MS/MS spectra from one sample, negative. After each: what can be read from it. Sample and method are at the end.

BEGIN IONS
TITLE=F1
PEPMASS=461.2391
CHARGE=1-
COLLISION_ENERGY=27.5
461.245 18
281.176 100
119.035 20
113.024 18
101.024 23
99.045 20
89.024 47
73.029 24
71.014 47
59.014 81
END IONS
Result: Fragments: 281.176 C16H25O4-, 101.024 C4H5O3-, 89.024 C3H5O3-, 73.029 C3H5O2-, 71.014 C3H3O2-, 59.014 C2H3O2-. C22H37O10-; most likely C22H38O10 as [M-H]-. No structure assigned. Estimated probability 0.96.

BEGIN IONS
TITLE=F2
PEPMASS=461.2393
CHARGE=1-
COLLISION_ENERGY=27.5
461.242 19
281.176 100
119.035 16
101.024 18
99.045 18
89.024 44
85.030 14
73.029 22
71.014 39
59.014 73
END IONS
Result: Peaks explained: 281.176 C16H25O4-, 99.045 C5H7O2-, 89.024 C3H5O3-, 73.029 C3H5O2-, 71.014 C3H3O2-, 59.014 C2H3O2-. C22H37O10-; most likely C22H38O10 as [M-H]-. No structure assigned. Estimated probability 0.96.

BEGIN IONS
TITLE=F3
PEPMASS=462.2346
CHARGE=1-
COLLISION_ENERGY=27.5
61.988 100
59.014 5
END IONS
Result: Level 4: C21H36NO10-.

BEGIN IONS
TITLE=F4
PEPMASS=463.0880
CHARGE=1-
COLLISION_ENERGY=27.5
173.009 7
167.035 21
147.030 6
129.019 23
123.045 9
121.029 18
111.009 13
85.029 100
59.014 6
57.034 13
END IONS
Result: Fragment formulas: 167.035 C8H7O4-, 129.019 C5H5O4-, 121.029 C7H5O2-, 111.009 C5H3O3-, 85.029 C4H5O2-, 57.034 C3H5O-. C21H19O12-; most likely C21H20O12 as [M-H]-. No structure assigned. Estimated probability 0.99.

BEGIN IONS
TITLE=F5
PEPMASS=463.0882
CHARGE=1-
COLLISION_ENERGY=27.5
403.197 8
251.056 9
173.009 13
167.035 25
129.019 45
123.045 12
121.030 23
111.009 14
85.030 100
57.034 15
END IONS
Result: Peaks explained: 167.035 C8H7O4-, 129.019 C5H5O4-, 121.030 C7H5O2-, 111.009 C5H3O3-, 85.030 C4H5O2-, 57.034 C3H5O-. C21H19O12-; most likely C21H20O12 as [M-H]-. No structure assigned. Estimated probability 0.99.

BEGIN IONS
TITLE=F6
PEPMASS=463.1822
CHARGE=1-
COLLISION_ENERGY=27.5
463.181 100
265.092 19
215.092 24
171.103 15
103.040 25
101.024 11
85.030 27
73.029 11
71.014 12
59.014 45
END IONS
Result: C20H31O12-; most likely C20H32O12 as [M-H]-. No structure assigned. Estimated probability 0.98.

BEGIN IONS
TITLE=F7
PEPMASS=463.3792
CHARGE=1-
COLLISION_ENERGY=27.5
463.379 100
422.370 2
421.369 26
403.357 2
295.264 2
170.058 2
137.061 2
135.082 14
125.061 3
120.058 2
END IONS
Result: Fragments: 421.369 C27H49O3-, 135.082 C9H11O-. Composition C29H51O4-; not identified further. Estimated probability 0.98.

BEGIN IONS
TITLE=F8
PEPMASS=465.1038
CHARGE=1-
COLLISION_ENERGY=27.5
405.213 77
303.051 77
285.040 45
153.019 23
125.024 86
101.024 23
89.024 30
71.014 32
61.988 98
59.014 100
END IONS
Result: Peaks explained: 285.040 C15H9O6-, 125.024 C6H5O3-, 71.014 C3H3O2-, 59.014 C2H3O2-. Composition C21H21O12-; not identified further. Class: Flavonoids. Estimated probability 1.00.

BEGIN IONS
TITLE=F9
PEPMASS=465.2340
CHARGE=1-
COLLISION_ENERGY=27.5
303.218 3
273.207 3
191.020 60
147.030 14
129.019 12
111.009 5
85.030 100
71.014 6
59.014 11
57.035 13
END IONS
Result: Assigned ions: 191.020 C6H7O7-, 147.030 C5H7O5-, 85.030 C4H5O2-, 57.035 C3H5O-. C21H37O11-; most likely C21H38O11 as [M-H]-. No structure assigned. Estimated probability 0.99.

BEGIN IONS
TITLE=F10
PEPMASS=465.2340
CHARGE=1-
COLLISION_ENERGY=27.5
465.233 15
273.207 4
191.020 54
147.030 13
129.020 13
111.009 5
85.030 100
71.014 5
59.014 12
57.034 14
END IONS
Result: Main product ions: 191.020 C6H7O7-, 147.030 C5H7O5-, 129.020 C5H5O4-, 85.030 C4H5O2-, 59.014 C2H3O2-, 57.034 C3H5O-. C21H37O11-; most likely C21H38O11 as [M-H]-. No structure assigned. Estimated probability 0.99.

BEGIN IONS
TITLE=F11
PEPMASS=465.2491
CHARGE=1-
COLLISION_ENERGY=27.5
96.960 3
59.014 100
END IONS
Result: Composition C25H37O8-; not identified further. Estimated probability 0.92.

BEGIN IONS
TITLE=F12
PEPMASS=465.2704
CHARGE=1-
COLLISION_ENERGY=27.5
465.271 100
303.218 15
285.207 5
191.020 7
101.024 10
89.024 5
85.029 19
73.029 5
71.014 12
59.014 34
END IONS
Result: Fragments: 303.218 C16H31O5-, 85.029 C4H5O2-, 59.014 C2H3O2-. Composition C22H41O10-; not identified further. Estimated probability 1.00.

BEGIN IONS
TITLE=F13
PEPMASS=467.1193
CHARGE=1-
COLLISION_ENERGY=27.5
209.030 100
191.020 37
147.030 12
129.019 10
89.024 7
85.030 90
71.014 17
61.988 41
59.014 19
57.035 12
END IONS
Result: Assigned ions: 209.030 C6H9O8-, 191.020 C6H7O7-, 85.030 C4H5O2-. Composition C21H23O12-; not identified further. Estimated probability 0.98.

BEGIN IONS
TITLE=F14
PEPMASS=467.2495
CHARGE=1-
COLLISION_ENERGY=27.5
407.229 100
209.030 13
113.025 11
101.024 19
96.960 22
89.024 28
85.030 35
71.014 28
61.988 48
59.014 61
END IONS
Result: Fragments: 407.229 C19H35O9-, 101.024 C4H5O3-, 89.024 C3H5O3-, 85.030 C4H5O2-, 71.014 C3H3O2-, 59.014 C2H3O2-. Composition C21H39O11-; not identified further. Estimated probability 0.99.

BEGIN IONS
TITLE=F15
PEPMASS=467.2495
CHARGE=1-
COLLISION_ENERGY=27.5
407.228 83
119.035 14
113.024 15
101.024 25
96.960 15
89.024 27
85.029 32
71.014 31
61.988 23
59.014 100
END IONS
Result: Assigned ions: 85.029 C4H5O2-, 71.014 C3H3O2-, 59.014 C2H3O2-. Composition C21H39O11-; not identified further. Estimated probability 0.99.

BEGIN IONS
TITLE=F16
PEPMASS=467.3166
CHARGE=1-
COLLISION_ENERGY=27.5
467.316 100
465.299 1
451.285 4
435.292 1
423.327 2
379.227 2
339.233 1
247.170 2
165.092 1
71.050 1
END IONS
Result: Main product ions: 451.285 C29H39O4-, 247.170 C16H23O2-. Composition C30H43O4-; not identified further. Estimated probability 0.98.

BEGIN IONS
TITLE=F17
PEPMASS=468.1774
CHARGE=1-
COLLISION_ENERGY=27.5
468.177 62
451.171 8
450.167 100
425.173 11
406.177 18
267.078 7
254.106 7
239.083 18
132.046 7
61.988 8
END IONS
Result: Fragments: 450.167 C24H24N3O6-, 406.177 C23H24N3O4-, 239.083 C14H11N2O2-. C24H26N3O7-; most likely C24H27N3O7 as [M-H]-. No structure assigned. Estimated probability 0.96.

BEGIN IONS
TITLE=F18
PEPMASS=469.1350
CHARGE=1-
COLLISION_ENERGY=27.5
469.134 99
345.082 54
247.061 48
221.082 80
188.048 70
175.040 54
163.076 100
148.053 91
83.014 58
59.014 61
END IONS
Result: Fragment formulas: 221.082 C12H13O4-, 163.076 C10H11O2-, 83.014 C4H3O2-, 59.014 C2H3O2-. Composition C21H25O12-; not identified further. Estimated probability 0.99.

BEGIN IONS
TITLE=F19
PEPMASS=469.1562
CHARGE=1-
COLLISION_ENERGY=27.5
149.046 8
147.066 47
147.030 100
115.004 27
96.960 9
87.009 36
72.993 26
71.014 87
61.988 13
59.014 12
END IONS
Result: Fragment formulas: 147.066 C6H11O4-, 147.030 C5H7O5-, 87.009 C3H3O3-, 71.014 C3H3O2-. Best ion formula, uncertain: C18H29O14-. Estimated probability 0.86.

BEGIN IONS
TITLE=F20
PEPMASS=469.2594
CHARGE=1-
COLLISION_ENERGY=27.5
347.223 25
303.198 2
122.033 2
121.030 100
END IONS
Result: Composition C28H37O6-; not identified further. Estimated probability 0.99.

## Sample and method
Organism listed for the study: Melia azedarach
MS platform: Q Exactive
Title: Reference metabolome of Melia azedarach, several tissues, redundant spectra removed
